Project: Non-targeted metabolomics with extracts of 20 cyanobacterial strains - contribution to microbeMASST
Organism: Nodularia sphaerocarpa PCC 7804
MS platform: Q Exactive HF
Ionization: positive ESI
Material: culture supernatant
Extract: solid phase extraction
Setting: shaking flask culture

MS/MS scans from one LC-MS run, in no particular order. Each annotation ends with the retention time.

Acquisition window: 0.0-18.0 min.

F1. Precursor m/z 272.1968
{"Mz": [171.149,230.186,114.092,72.081,100.076,213.160,244.202,227.175,272.197,126.128,185.165,212.176,58.066,72.045,143.119,129.103,131.118,84.082,202.192], "i": [100.0,85.3,57.3,43.6,35.8,30.8,20.0,19.9,17.2,16.1,12.2,10.9,10.7,6.4,5.7,5.4,5.1,5.0,3.1], "label": ["C9H19N2O+","C11H24N3O2+ (loss of C2H2O)","C6H12NO+","C4H10N+","C5H10NO+","C11H21N2O2+ (loss of C2H5NO)","C12H26N3O2+ (loss of CO)","C12H23N2O2+ (loss of CH3NO)","C13H26N3O3+ precursor","C8H16N+","C10H21N2O+ (loss of C3H5NO2)","C11H22N3O+ (loss of C2H4O2)","C3H8N+","C3H6NO+","C7H15N2O+","C6H13N2O+","C6H15N2O+","C5H10N+",""]}
Interpretation: Ion C13H26N3O3+, likely [M+H]+ of C13H25N3O3; structure open. Likely class: Carboxylic acids and derivatives. Confidence 0.95. RT 3.0 min.
Structure candidates for C13H25N3O3 [M+H]+, most likely first: CC(=O)NCCCCN(C=O)CCCCNC(C)=O (in silico) 14%; CC(=O)NCCCCN(CCCCNC=O)C(C)=O (in silico) 4%; something else 82%

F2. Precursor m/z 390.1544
{"Mz": [107.049,208.097,190.086,145.065,84.045,226.107,147.044,102.055,372.144,131.049,191.070,121.065,119.049,88.040], "i": [100.0,67.2,54.8,12.9,9.3,8.9,8.5,7.8,5.2,4.3,4.0,3.9,3.4,3.2], "label": ["C7H7O+","C11H14NO3+","C11H12NO2+","C10H9O+","C4H6NO+","C11H16NO4+","C9H7O2+","C4H8NO2+","C20H22NO6+ (loss of H2O)","C9H7O+","C11H11O3+","","",""]}
Interpretation: Ion C20H24NO7+, likely [M+H]+ of C20H23NO7; structure open. Confidence 0.94. RT 4.6 min.

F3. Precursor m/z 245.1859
{"Mz": [144.138,203.175,186.149,114.092,74.097,72.081,245.185,185.164,102.092,227.175,72.045,126.128,143.118,73.065,131.118,170.969,139.871], "i": [100.0,92.9,89.6,78.0,49.9,46.3,36.5,26.0,14.2,13.9,11.8,9.0,7.9,7.5,7.1,6.2,6.0], "label": ["C8H18NO+","C10H23N2O2+ (loss of C2H2O)","C10H20NO2+ (loss of C2H5NO)","C6H12NO+","C4H12N+","C4H10N+","C12H25N2O3+ precursor","C10H21N2O+ (loss of C2H4O2)","C5H12NO+","C12H23N2O2+ (loss of H2O)","C3H6NO+","C8H16N+","C7H15N2O+","C4H9O+","C6H15N2O+","",""]}
Interpretation: Ion C12H25N2O3+, likely [M+H]+ of C12H24N2O3; structure open. Confidence 0.97. RT 2.9 min.

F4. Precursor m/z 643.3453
{"Mz": [190.086,208.097,99.092,107.049,625.334,86.097,643.344,439.223,141.113,100.076,142.097,354.133,258.149,82.066,583.312,467.217,147.044,84.045,217.959,371.160,173.060,152.107], "i": [100.0,66.2,53.0,47.7,38.5,27.4,27.2,23.7,19.1,17.5,14.0,12.1,8.5,8.1,7.1,7.0,6.5,5.3,5.1,4.8,4.0,3.9], "label": ["C11H12NO2+","C11H14NO3+","C5H11N2+","C7H7O+","C32H45N6O7+ (loss of H2O)","C5H12N+","C32H47N6O8+ precursor","","C6H13N4+","C5H10NO+","C6H12N3O+","C18H18N4O4+•","C16H20NO2+","C5H8N+","C31H43N4O7+ (loss of CH4N2O)","","C9H7O2+","C4H6NO+","","","C11H9O2+",""]}
Interpretation: Ion C32H47N6O8+, likely [M+H]+ of C32H46N6O8; structure open. Confidence 0.92. RT 4.5 min.

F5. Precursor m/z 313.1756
{"Mz": [313.176,161.107,137.107,295.165,149.107,271.165,179.118,191.118,173.107,253.154,136.100,99.044,277.155,199.123,69.034,135.092,117.055,217.134,81.034,73.029,71.050,187.123], "i": [100.0,83.4,70.2,61.4,49.6,33.7,31.1,22.4,20.5,18.2,16.2,15.2,12.8,11.4,11.0,10.9,8.4,7.6,5.8,5.1,5.0,5.0], "label": ["C15H25N2O5+ precursor","C10H13N2+","C8H13N2+","C15H23N2O4+ (loss of H2O)","C9H13N2+","C13H23N2O4+ (loss of C2H2O)","C10H15N2O+","C11H15N2O+","","C13H21N2O3+ (loss of C2H4O2)","C8H12N2+•","C5H7O2+","C15H21N2O3+ (loss of 2 H2O)","C13H15N2+","C4H5O+","C8H11N2+","C5H9O3+","C13H17N2O+ (loss of C2H8O4)","C5H5O+","C3H5O2+","C4H7O+","C12H15N2+"]}
Interpretation: Ion C15H25N2O5+, likely [M+H]+ of C15H24N2O5; structure open. Confidence 0.99. RT 2.9 min.
Structure candidates for C15H24N2O5 [M+H]+, most likely first: CC(=O)Nc1cc(C)c(C)cc1NCC(O)C(O)C(O)CO (in silico) 21%; something else 79%

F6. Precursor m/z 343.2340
{"Mz": [244.202,227.175,301.224,72.081,114.092,242.186,185.165,126.128,259.213,283.213,171.113,200.175,129.103,325.223,143.118,343.232,100.040,284.197,72.045,131.118,202.191,212.176], "i": [100.0,66.7,63.1,52.0,49.7,37.1,26.9,23.8,15.4,13.1,12.7,11.4,10.9,10.6,10.0,8.5,7.0,6.9,6.4,6.2,5.9,5.6], "label": ["C12H26N3O2+ (loss of C4H5NO2)","C12H23N2O2+","C14H29N4O3+ (loss of C2H2O)","C4H10N+","C6H12NO+","C12H24N3O2+","C10H21N2O+","C8H16N+","C12H27N4O2+ (loss of C4H4O2)","C14H27N4O2+ (loss of C2H4O2)","C8H15N2O2+","C10H22N3O+","C6H13N2O+","","C7H15N2O+","C16H31N4O4+ precursor","C4H6NO2+","C14H26N3O3+ (loss of C2H5NO)","C3H6NO+","C6H15N2O+","C10H24N3O+","C11H22N3O+"]}
Interpretation: Ion C16H31N4O4+, likely [M+H]+ of C16H30N4O4; structure open. Confidence 1.00. RT 2.8 min.
Structure candidates for C16H30N4O4 [M+H]+, most likely first: CC(=O)NCCCCN(CCCCNC(=O)CNC(C)=O)C(C)=O (in silico) 18%; something else 82%

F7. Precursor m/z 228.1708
{"Mz": [228.171,169.134,114.092,72.081,186.160,72.045,98.061,60.045,127.087,57.071,224.197,116.107,71.086], "i": [100.0,68.1,43.1,22.1,14.4,9.2,7.5,7.2,6.4,6.0,4.2,3.8,3.3], "label": ["C11H22N3O2+ precursor","C9H17N2O+ (loss of C2H5NO)","C6H12NO+","C4H10N+","C9H20N3O+ (loss of C2H2O)","C3H6NO+","C5H8NO+","C2H6NO+","C6H11N2O+","C4H9+","","C6H14NO+","C5H11+"]}
Interpretation: Ion C11H22N3O2+, likely [M+H]+ of C11H21N3O2; structure open. Confidence 0.91. RT 4.2 min.

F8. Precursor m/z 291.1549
{"Mz": [131.082,128.071,173.092,114.055,68.050,205.118,86.061,130.087,70.066,113.071,85.077,220.785,100.076,155.081,158.082,87.045,187.108,172.096,127.087], "i": [100.0,54.0,46.0,20.9,17.9,14.4,13.0,9.6,7.2,7.0,6.7,6.0,5.3,4.7,4.5,3.6,3.6,3.2,3.0], "label": ["C5H11N2O2+","C6H10NO2+","C7H13N2O3+","C5H8NO2+","C4H6N+","C8H17N2O4+ (loss of C4H6O2)","C4H8NO+","C6H12NO2+","C4H8N+","C5H9N2O+","C4H9N2+","","C5H10NO+","C7H11N2O2+","C7H12NO3+","","","",""]}
Interpretation: The ion is C12H23N2O6+. Confidence 0.97. RT 2.9 min.

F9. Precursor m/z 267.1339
{"Mz": [189.102,267.134,249.123,219.113,203.118,187.087,185.107,231.113,160.100,173.107], "i": [100.0,80.9,14.2,11.0,7.9,6.7,6.5,6.5,6.2,4.1], "label": ["C11H13N2O+ (loss of C2H6O3)","C13H19N2O4+ precursor","C13H17N2O3+ (loss of H2O)","C12H15N2O2+ (loss of CH4O2)","C12H15N2O+ (loss of CH2O2 + H2O)","C11H11N2O+ (loss of C2H8O3)","C12H13N2+ (loss of CH6O4)","C13H15N2O2+ (loss of 2 H2O)","","C11H13N2+ (loss of C2H6O4)"]}
Interpretation: Ion C13H19N2O4+, likely [M+H]+ of C13H18N2O4; structure open. Confidence 0.93. RT 2.4 min.
Structure candidates for C13H18N2O4 [M+H]+, most likely first: Cc1cc2nc(C(O)C(O)C(O)CO)[nH]c2cc1C (in silico) 20%; something else 80%

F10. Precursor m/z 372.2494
{"Mz": [312.228,330.239,227.175,114.092,140.107,158.117,126.128,354.238,91.058,185.165,253.192,89.060,200.128,271.202,286.011,133.086,294.218,73.047,182.117,143.118,128.107,116.071], "i": [100.0,69.9,60.8,42.7,41.0,40.0,38.6,32.7,31.9,27.4,26.3,20.8,19.6,17.8,17.0,16.7,16.1,15.5,14.1,14.0,11.3,10.8], "label": ["C16H30N3O3+ (loss of C2H4O2)","C16H32N3O4+ (loss of C2H2O)","C12H23N2O2+","C6H12NO+","C8H14NO+","C8H16NO2+","C8H16N+","","","C10H21N2O+","C14H25N2O2+","","C10H18NO3+","C14H27N2O3+","","","C16H28N3O2+ (loss of C2H6O3)","","C10H16NO2+","C7H15N2O+","C7H14NO+","C5H10NO2+"]}
Interpretation: Ion C18H34N3O5+, likely [M+H]+ of C18H33N3O5; structure open. Confidence 0.91. RT 3.6 min.

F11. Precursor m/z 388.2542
{"Mz": [89.060,133.086,177.112,81.002], "i": [100.0,47.0,10.3,4.4], "label": ["C4H9O2+","C6H13O3+","C8H17O4+",""]}
Interpretation: Octaethylene glycol, OCCOCCOCCOCCOCCOCCOCCOCCO; C16H34O9, [M+NH4]+. No standard was run. Confidence 0.91. RT 4.0 min.
Structure candidates for C16H34O9 [M+NH4]+, most likely first: Octaethylene glycol, OCCOCCOCCOCCOCCOCCOCCOCCO 91%; something else 9%

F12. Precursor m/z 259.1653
{"Mz": [140.107,199.144,157.134,217.154,158.118,114.091,139.123,200.128,224.191,72.081,98.060,177.801], "i": [100.0,66.7,46.2,28.1,22.4,15.8,13.4,9.9,9.7,9.2,8.0,6.7], "label": ["C8H14NO+","C10H19N2O2+ (loss of C2H4O2)","C8H17N2O+","C10H21N2O3+ (loss of C2H2O)","C8H16NO2+","C6H12NO+","C8H15N2+","C10H18NO3+ (loss of C2H5NO)","","C4H10N+","C5H8NO+",""]}
Interpretation: Ion C12H23N2O4+, likely [M+H]+ of C12H22N2O4; structure open. Likely class: Carboxylic acids and derivatives. Confidence 0.94. RT 3.1 min.
Structure candidates for C12H22N2O4 [M+H]+, most likely first: CC(=O)NCCCCNC(=O)CC(C)OC(C)=O (in silico) 10%; CC(=O)NCCCCNC(=O)CCCOC(C)=O (in silico) 9%; something else 81%

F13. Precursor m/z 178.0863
{"Mz": [160.076,132.081,132.044,178.086,142.065,118.065,172.993,88.022], "i": [100.0,38.7,21.2,10.4,7.4,7.0,5.2,3.5], "label": ["C10H10NO+ (loss of H2O)","C9H10N+ (loss of CH2O2)","C8H6NO+ (loss of C2H6O)","C10H12NO2+ precursor","C10H8N+ (loss of 2 H2O)","C8H8N+ (loss of C2H4O2)","",""]}
Interpretation: Ion C10H12NO2+, likely [M+H]+ of C10H11NO2; structure open. Confidence 0.90. RT 3.9 min.
Structure candidates for C10H11NO2 [M+H]+, most likely first: 3-(2-hydroxyethyl)-1,3-dihydroindol-2-one, O=C1Nc2ccccc2C1CCO 9%; 3-hydroxy-1,3,4,5-tetrahydro-1-benzazepin-2-one, O=C1Nc2ccccc2CCC1O 8%; 3a-Hydroxyfuroindoline, OC12CCOC1Nc1ccccc12 4%; CC1c2ccccc2NC(=O)C1O (in silico) 3%; something else 76%

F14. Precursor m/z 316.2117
{"Mz": [102.092,123.117,316.212,81.070,62.061,128.107,84.081,115.039], "i": [100.0,21.0,16.3,8.7,8.0,5.1,5.0,4.2], "label": ["C5H12NO+","C9H15+","C16H30NO5+ precursor","C6H9+","C2H8NO+","C7H14NO+","C5H10N+","C5H7O3+"]}
Interpretation: Ion C16H30NO5+, likely [M+H]+ of C16H29NO5; structure open. Confidence 0.90. RT 2.7 min.
Structure candidates for C16H29NO5 [M+H]+, most likely first: COC(=O)CCC(=O)OCCN1C(C)(C)CC(O)CC1(C)C 11%; CC1(C)CC(OC(=O)CCCC(=O)O)CC(C)(C)N1CCO (in silico) 3%; COC(=O)CCC(=O)OC1CC(C)(C)N(CCO)C(C)(C)C1 (in silico) 3%; something else 83%

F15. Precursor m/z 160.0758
{"Mz": [160.076,132.081,132.045,113.964,142.065,118.066,131.975,72.938,115.055,55.935,90.948,56.943,117.058,155.030,72.082,56.935,129.954,97.969,147.964,135.861], "i": [100.0,33.3,19.3,13.9,11.7,9.4,7.4,6.8,3.6,3.5,3.4,3.0,2.2,1.6,1.5,1.4,1.2,1.2,1.2,1.1], "label": ["C10H10NO+ precursor","C9H10N+ (loss of CO)","C8H6NO+ (loss of C2H4)","","C10H8N+ (loss of H2O)","C8H8N+ (loss of C2H2O)","","","C9H7+ (loss of CH3NO)","","","","","","","","","","",""]}
Interpretation: The ion is C10H10NO+. Confidence 1.00. RT 3.9 min.

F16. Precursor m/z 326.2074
{"Mz": [225.160,284.197,114.092,267.170,154.086,100.040,326.207,183.113,72.081,218.180,72.045,112.040,171.113], "i": [100.0,58.5,33.1,31.6,19.6,13.7,13.1,11.3,8.7,6.2,5.1,3.8,3.3], "label": ["C12H21N2O2+","C14H26N3O3+ (loss of C2H2O)","C6H12NO+","C14H23N2O3+ (loss of C2H5NO)","C8H12NO2+","C4H6NO2+","C16H28N3O4+ precursor","C9H15N2O2+","C4H10N+","","C3H6NO+","",""]}
Interpretation: Ion C16H28N3O4+, likely [M+H]+ of C16H27N3O4; structure open. Confidence 0.75. RT 4.2 min.

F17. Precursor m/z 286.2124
{"Mz": [185.165,114.092,244.202,227.175,72.081,126.128,286.212,72.045,226.191,143.118,131.118], "i": [100.0,83.7,58.8,31.9,18.8,15.4,13.2,8.7,7.1,5.8,3.3], "label": ["C10H21N2O+","C6H12NO+","C12H26N3O2+ (loss of C2H2O)","C12H23N2O2+ (loss of C2H5NO)","C4H10N+","C8H16N+","C14H28N3O3+ precursor","C3H6NO+","C12H24N3O+ (loss of C2H4O2)","C7H15N2O+",""]}
Interpretation: Ion C14H28N3O3+, likely [M+H]+ of C14H27N3O3; structure open. Likely class: Carboxylic acids and derivatives. Confidence 0.99. RT 3.5 min.
Structure candidates for C14H27N3O3 [M+H]+, most likely first: CC(=O)NCCCCN(CCCCNC(C)=O)C(C)=O (in silico) 11%; 6-acetamido-N-(4-acetamidobutyl)hexanamide, CC(=O)NCCCCCC(=O)NCCCCNC(C)=O 6%; CC(=O)NCCCCNCCCCN(C(C)=O)C(C)=O (in silico) 5%; something else 78%

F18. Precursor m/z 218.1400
{"Mz": [150.077,162.077,69.070,218.140,194.943], "i": [100.0,53.7,19.7,10.3,4.8], "label": ["C6H8N5+ (loss of C5H8)","C7H8N5+ (loss of C4H8)","C5H9+","C11H16N5+ precursor",""]}
Interpretation: Ion C11H16N5+, likely [M+H]+ of C11H15N5; structure open. Confidence 0.99. RT 4.7 min.
Structure candidates for C11H15N5 [M+H]+, most likely first: 9-methyl-N-(3-methylbut-2-enyl)purin-6-amine, CC(C)=CCNc1ncnc2c1ncn2C 38%; CC(C)=CCNc1ncnc2c1cnn2C 17%; N-methyl-N-(3-methylbut-2-enyl)-7H-purin-6-amine, CC(C)=CCN(C)c1ncnc2nc[nH]c12 4%; 7-methyl-N-(3-methylbut-2-enyl)purin-6-amine, CC(C)=CCNc1ncnc2ncn(C)c12 3%; something else 38%

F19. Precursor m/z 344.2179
{"Mz": [227.175,114.092,185.165,72.081,302.207,126.128,225.160,326.207,284.197,143.118,243.170,154.086,172.097,285.181,84.081,244.202,72.045,267.170,100.040,168.139,344.218], "i": [100.0,63.2,28.2,25.5,21.9,21.7,21.3,21.0,20.6,20.4,20.3,14.6,13.7,11.7,11.1,9.6,7.1,5.6,5.4,4.1,3.4], "label": ["C12H23N2O2+","C6H12NO+","C10H21N2O+","C4H10N+","C14H28N3O4+ (loss of C2H2O)","C8H16N+","C12H21N2O2+","C16H28N3O4+ (loss of H2O)","C14H26N3O3+ (loss of C2H4O2)","C7H15N2O+","C12H23N2O3+","C8H12NO2+","C8H14NO3+","C14H25N2O4+ (loss of C2H5NO)","C5H10N+","C12H26N3O2+","C3H6NO+","C14H23N2O3+ (loss of C2H7NO2)","C4H6NO2+","C10H18NO+","C16H30N3O5+ precursor"]}
Interpretation: Ion C16H30N3O5+, likely [M+H]+ of C16H29N3O5; structure open. Likely class: Carboxylic acids and derivatives. Confidence 0.98. RT 3.5 min.
Structure candidates for C16H29N3O5 [M+H]+, most likely first: CC(=O)NCCCCN(CCCCNC(=O)CCC(=O)O)C(C)=O (in silico) 14%; something else 86%

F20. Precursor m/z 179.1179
{"Mz": [137.107,161.108,59.050,120.081,179.118,119.086], "i": [100.0,62.9,11.4,9.6,8.0,5.1], "label": ["C8H13N2+ (loss of C2H2O)","C10H13N2+ (loss of H2O)","C3H7O+","C8H10N+ (loss of C2H5NO)","C10H15N2O+ precursor","C9H11+ (loss of CH4N2O)"]}
Interpretation: The ion is C10H15N2O+. Confidence 1.00. RT 2.3 min.

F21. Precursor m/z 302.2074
{"Mz": [201.160,260.197,130.086,114.092,243.170,302.207,72.081,88.040,212.176,126.128,242.186,185.165,159.113,72.045,227.175,84.081], "i": [100.0,89.0,67.4,45.6,28.6,23.7,21.5,16.7,13.8,11.7,11.2,6.9,6.4,5.3,4.5,3.2], "label": ["C10H21N2O2+","C12H26N3O3+ (loss of C2H2O)","C6H12NO2+","C6H12NO+","C12H23N2O3+ (loss of C2H5NO)","C14H28N3O4+ precursor","C4H10N+","C3H6NO2+","C11H22N3O+ (loss of C3H6O3)","C8H16N+","C12H24N3O2+ (loss of C2H4O2)","C10H21N2O+","C7H15N2O2+","C3H6NO+","C12H23N2O2+ (loss of C2H5NO2)",""]}
Interpretation: Ion C14H28N3O4+, likely [M+H]+ of C14H27N3O4; structure open. Confidence 0.99. RT 2.7 min.

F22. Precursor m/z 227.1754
{"Mz": [227.175,114.092,143.118,84.081,72.081,72.045,185.165,126.128,131.118,168.138], "i": [100.0,86.2,60.7,38.8,15.2,12.2,10.3,9.4,4.7,4.7], "label": ["C12H23N2O2+ precursor","C6H12NO+","C7H15N2O+ (loss of C5H8O)","C5H10N+","C4H10N+","C3H6NO+","C10H21N2O+ (loss of C2H2O)","C8H16N+","C6H15N2O+ (loss of C6H8O)","C10H18NO+ (loss of C2H5NO)"]}
Interpretation: The ion is C12H23N2O2+. Confidence 0.93. RT 3.3 min.
